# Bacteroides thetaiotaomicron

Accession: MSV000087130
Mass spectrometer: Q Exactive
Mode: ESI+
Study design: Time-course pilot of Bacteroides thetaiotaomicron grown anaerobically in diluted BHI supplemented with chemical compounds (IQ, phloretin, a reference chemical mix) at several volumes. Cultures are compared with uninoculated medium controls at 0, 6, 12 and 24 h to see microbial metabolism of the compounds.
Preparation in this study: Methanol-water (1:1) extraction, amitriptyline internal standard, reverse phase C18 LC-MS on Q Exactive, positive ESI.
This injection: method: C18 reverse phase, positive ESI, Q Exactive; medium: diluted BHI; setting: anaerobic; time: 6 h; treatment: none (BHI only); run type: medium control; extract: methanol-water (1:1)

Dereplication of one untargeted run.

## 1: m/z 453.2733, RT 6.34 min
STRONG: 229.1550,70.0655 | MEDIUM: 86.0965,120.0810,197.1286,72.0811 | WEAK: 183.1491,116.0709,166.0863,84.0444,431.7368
Composition C22H37N4O6+; not identified further.
Fragment ions: m/z 70.0655 C4H8N+; m/z 72.0811 C4H10N+; m/z 86.0965 C5H12N+; m/z 120.0810 C8H10N+; m/z 183.1491 C10H19N2O+; m/z 197.1286 C10H17N2O2+; m/z 229.1550 C11H21N2O3+

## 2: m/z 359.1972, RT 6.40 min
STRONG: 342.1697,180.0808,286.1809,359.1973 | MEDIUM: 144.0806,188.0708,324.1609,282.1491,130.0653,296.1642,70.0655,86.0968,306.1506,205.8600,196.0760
Best ion formula, uncertain: C20H27N2O4+.
Fragment ions: m/z 70.0655 C4H8N+; m/z 86.0968 C5H12N+; m/z 130.0653 C9H8N+; m/z 144.0806 C10H10N+; m/z 180.0808 C13H10N+ (loss of C7H17NO4); m/z 188.0708 C11H10NO2+ (loss of C9H17NO2); m/z 196.0760 C13H10NO+ (loss of C7H17NO3); m/z 282.1491 C18H20NO2+ (loss of C2H7NO2); m/z 286.1809 C18H24NO2+ (loss of C2H3NO2); m/z 296.1642 C19H22NO2+ (loss of CH5NO2); m/z 324.1609 C20H22NO3+ (loss of H2O + NH3); m/z 342.1697 C20H24NO4+ (loss of NH3); m/z 359.1973 C20H27N2O4+ (precursor)

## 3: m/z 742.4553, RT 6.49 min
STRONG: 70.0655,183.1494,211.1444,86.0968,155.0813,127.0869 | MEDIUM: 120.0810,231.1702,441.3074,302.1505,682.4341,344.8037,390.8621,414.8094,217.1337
C38H60N7O8+; most likely C38H59N7O8 as [M+H]+. No structure assigned.
Fragment ions: m/z 70.0655 C4H8N+; m/z 86.0968 C5H12N+; m/z 120.0810 C8H10N+; m/z 127.0869 C6H11N2O+; m/z 155.0813 C7H11N2O2+; m/z 183.1494 C10H19N2O+; m/z 211.1444 C11H19N2O2+; m/z 217.1337 C13H17N2O+; m/z 231.1702 C11H23N2O3+; m/z 302.1505 C16H20N3O3+; m/z 441.3074 C22H41N4O5+
Ranked candidates for C38H59N7O8 [M+H]+: CCC(C)C(NC(=O)C(NC(=O)C1CCCN1C(=O)C(Cc1ccccc1)NC(=O)C1CCCN1C(=O)CN)C(C)CC)C(=O)NC(C(=O)O)C(C)C (0.48); CCC(C)C(NC(=O)C1CCCN1C(=O)C(Cc1ccccc1)NC(=O)C1CCCN1C(=O)CN)C(=O)NC(CC(C)C)C(=O)NC(C(=O)O)C(C)C (0.12); other (0.40)

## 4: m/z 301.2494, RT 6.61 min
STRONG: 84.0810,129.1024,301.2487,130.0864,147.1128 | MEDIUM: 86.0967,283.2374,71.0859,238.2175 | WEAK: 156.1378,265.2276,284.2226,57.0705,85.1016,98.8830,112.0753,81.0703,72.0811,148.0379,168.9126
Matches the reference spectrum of Lys-C10:0. Formula C16H32N2O3, ion [M+H]+, structure CCCCCCCCCC(=O)NC(CCCCN)C(=O)O. The spectrum does not separate it from C10:0 N-Acyl Lysine (CCCCCCCCCC(=O)NCCCCC(N)C(=O)O).
Fragment ions: m/z 57.0705 C4H9+; m/z 71.0859 C5H11+; m/z 81.0703 C6H9+; m/z 84.0810 C5H10N+; m/z 85.1016 C6H13+; m/z 112.0753 C6H10NO+ (loss of C10H23NO2); m/z 129.1024 C6H13N2O+ (loss of C10H20O2); m/z 130.0864 C6H12NO2+ (loss of C10H21NO); m/z 147.1128 C6H15N2O2+ (loss of C10H18O); m/z 238.2175 C15H28NO+ (loss of CH5NO2); m/z 265.2276 C16H29N2O+ (loss of 2 H2O); m/z 283.2374 C16H31N2O2+ (loss of H2O); m/z 284.2226 C16H30NO3+ (loss of NH3); m/z 301.2487 C16H33N2O3+ (precursor)

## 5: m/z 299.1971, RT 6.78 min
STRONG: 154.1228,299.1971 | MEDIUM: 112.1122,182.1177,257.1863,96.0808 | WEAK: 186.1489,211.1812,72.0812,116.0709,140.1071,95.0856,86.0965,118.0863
C15H27N2O4+; most likely C15H26N2O4 as [M+H]+. No structure assigned.
Fragment ions: m/z 96.0808 C6H10N+; m/z 112.1122 C7H14N+ (loss of C8H13NO4); m/z 154.1228 C9H16NO+ (loss of C6H11NO3); m/z 182.1177 C10H16NO2+ (loss of C5H11NO2); m/z 186.1489 C10H20NO2+ (loss of C5H7NO2); m/z 211.1812 C12H23N2O+ (loss of C3H4O3); m/z 257.1863 C13H25N2O3+ (loss of C2H2O); m/z 299.1971 C15H27N2O4+ (precursor)

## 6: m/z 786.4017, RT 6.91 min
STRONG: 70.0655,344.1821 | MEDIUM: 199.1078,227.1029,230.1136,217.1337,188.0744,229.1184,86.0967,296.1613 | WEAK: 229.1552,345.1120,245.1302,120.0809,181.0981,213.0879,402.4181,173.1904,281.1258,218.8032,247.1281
Composition C38H56N7O11+; not identified further.
Fragment ions: m/z 70.0655 C4H8N+; m/z 86.0967 C5H12N+; m/z 120.0809 C8H10N+; m/z 199.1078 C9H15N2O3+; m/z 217.1337 C13H17N2O+; m/z 227.1029 C10H15N2O4+; m/z 229.1184 C10H17N2O4+; m/z 229.1552 C11H21N2O3+; m/z 230.1136 C9H16N3O4+; m/z 345.1120 C22H17O4+

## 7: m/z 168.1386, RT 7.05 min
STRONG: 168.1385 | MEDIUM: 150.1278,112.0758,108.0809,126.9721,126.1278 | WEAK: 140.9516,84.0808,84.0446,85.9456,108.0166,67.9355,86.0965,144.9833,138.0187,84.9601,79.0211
Composition C10H18NO+; not identified further.
Fragment ions: m/z 84.0446 C4H6NO+ (loss of C6H12); m/z 84.0808 C5H10N+ (loss of C5H8O); m/z 86.0965 C5H12N+ (loss of C5H6O); m/z 108.0809 C7H10N+ (loss of C3H8O); m/z 112.0758 C6H10NO+ (loss of C4H8); m/z 126.1278 C8H16N+ (loss of C2H2O); m/z 150.1278 C10H16N+ (loss of H2O); m/z 168.1385 C10H18NO+ (precursor)

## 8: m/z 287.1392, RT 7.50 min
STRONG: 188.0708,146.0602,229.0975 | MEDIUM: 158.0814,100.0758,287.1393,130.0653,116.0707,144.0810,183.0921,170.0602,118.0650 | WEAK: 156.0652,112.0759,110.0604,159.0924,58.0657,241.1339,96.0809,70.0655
Composition C16H19N2O3+; not identified further.
Fragment ions: m/z 100.0758 C5H10NO+ (loss of C11H9NO2); m/z 112.0759 C6H10NO+ (loss of C10H9NO2); m/z 116.0707 C5H10NO2+ (loss of C11H9NO); m/z 118.0650 C8H8N+ (loss of C8H11NO3); m/z 130.0653 C9H8N+ (loss of C7H11NO3); m/z 144.0810 C10H10N+ (loss of C6H9NO3); m/z 146.0602 C9H8NO+ (loss of C7H11NO2); m/z 156.0652 C7H10NO3+ (loss of C9H9N); m/z 158.0814 C7H12NO3+ (loss of C9H7N); m/z 170.0602 C11H8NO+ (loss of C5H11NO2); m/z 183.0921 C12H11N2+ (loss of C4H8O3); m/z 188.0708 C11H10NO2+ (loss of C5H9NO); m/z 229.0975 C13H13N2O2+ (loss of C3H6O); m/z 287.1393 C16H19N2O3+ (precursor)
